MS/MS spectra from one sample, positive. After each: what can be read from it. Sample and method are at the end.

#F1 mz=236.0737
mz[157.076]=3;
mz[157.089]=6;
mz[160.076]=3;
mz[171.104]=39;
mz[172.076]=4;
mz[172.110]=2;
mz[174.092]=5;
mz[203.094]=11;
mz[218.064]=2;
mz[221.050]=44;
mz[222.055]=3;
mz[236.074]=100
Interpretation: Composition C12H14NO2S+; not identified further. Likely class: Naphthalenes. RT = 517 s.
Fragment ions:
  218.064 C12H12NOS+ loss of H2O
  172.076 C11H10NO+ loss of CH4OS
  160.076 C10H10NO+ loss of C2H4OS

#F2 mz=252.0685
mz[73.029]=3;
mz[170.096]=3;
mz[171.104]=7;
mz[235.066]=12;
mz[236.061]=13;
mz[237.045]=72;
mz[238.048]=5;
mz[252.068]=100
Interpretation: Ion C12H14NO3S+, likely [M+H]+ of C12H13NO3S; structure open. Likely class: Naphthalenes. RT = 517 s.
Possible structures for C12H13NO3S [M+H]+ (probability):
  Dansyl acid, CN(C)c1cccc2c(S(=O)(=O)O)cccc12 0.32
  5-(dimethylamino)-2-naphthalenesulfonic acid, CN(C)c1cccc2cc(S(=O)(=O)O)ccc12 0.03
  not listed 0.65
Fragment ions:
  252.068 precursor
  73.029 C3H5O2+

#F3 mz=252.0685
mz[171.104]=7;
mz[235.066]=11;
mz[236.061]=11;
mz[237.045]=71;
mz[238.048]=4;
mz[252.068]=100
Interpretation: Ion C12H14NO3S+, likely [M+H]+ of C12H13NO3S; structure open. Likely class: Naphthalenes. RT = 516 s.
Possible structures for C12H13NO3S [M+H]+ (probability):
  Dansyl acid, CN(C)c1cccc2c(S(=O)(=O)O)cccc12 0.32
  5-(dimethylamino)-2-naphthalenesulfonic acid, CN(C)c1cccc2cc(S(=O)(=O)O)ccc12 0.03
  not listed 0.65

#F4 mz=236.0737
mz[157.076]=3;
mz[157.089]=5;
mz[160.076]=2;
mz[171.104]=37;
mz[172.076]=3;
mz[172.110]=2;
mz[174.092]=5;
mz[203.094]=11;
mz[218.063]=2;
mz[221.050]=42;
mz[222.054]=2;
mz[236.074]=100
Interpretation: Composition C12H14NO2S+; not identified further. Likely class: Naphthalenes. RT = 516 s.
Fragment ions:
  218.063 C12H12NOS+ loss of H2O
  172.076 C11H10NO+ loss of CH4OS
  160.076 C10H10NO+ loss of C2H4OS

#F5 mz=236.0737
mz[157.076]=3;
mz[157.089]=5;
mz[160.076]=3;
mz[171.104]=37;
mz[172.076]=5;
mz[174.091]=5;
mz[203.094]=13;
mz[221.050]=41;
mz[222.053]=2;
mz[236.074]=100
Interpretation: Composition C12H14NO2S+; not identified further. Likely class: Naphthalenes. RT = 517 s.
Fragment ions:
  172.076 C11H10NO+ loss of CH4OS
  160.076 C10H10NO+ loss of C2H4OS

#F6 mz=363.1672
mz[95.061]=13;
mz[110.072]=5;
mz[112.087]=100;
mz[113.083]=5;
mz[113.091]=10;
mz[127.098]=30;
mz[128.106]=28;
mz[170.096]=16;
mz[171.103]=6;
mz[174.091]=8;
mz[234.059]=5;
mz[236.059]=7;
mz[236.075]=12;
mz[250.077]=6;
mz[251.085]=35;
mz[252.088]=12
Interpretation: No confident match or formula. RT = 516 s

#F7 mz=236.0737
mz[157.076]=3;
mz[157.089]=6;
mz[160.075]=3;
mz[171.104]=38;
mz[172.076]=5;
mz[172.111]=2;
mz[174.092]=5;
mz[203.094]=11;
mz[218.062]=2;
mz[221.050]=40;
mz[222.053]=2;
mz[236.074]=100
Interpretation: Composition C12H14NO2S+; not identified further. Likely class: Naphthalenes. RT = 515 s.
Fragment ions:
  172.076 C11H10NO+ loss of CH4OS
  160.075 C10H10NO+ loss of C2H4OS

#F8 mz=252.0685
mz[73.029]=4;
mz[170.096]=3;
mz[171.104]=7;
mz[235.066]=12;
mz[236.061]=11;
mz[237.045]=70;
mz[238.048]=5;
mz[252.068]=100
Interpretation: Ion C12H14NO3S+, likely [M+H]+ of C12H13NO3S; structure open. Likely class: Naphthalenes. RT = 516 s.
Possible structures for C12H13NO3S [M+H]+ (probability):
  Dansyl acid, CN(C)c1cccc2c(S(=O)(=O)O)cccc12 0.32
  5-(dimethylamino)-2-naphthalenesulfonic acid, CN(C)c1cccc2cc(S(=O)(=O)O)ccc12 0.03
  not listed 0.65
Fragment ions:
  252.068 precursor
  73.029 C3H5O2+

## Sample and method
Source given for the study: environmental samples
Method: carbonyl derivatization
Material: fracking fluid
Dataset: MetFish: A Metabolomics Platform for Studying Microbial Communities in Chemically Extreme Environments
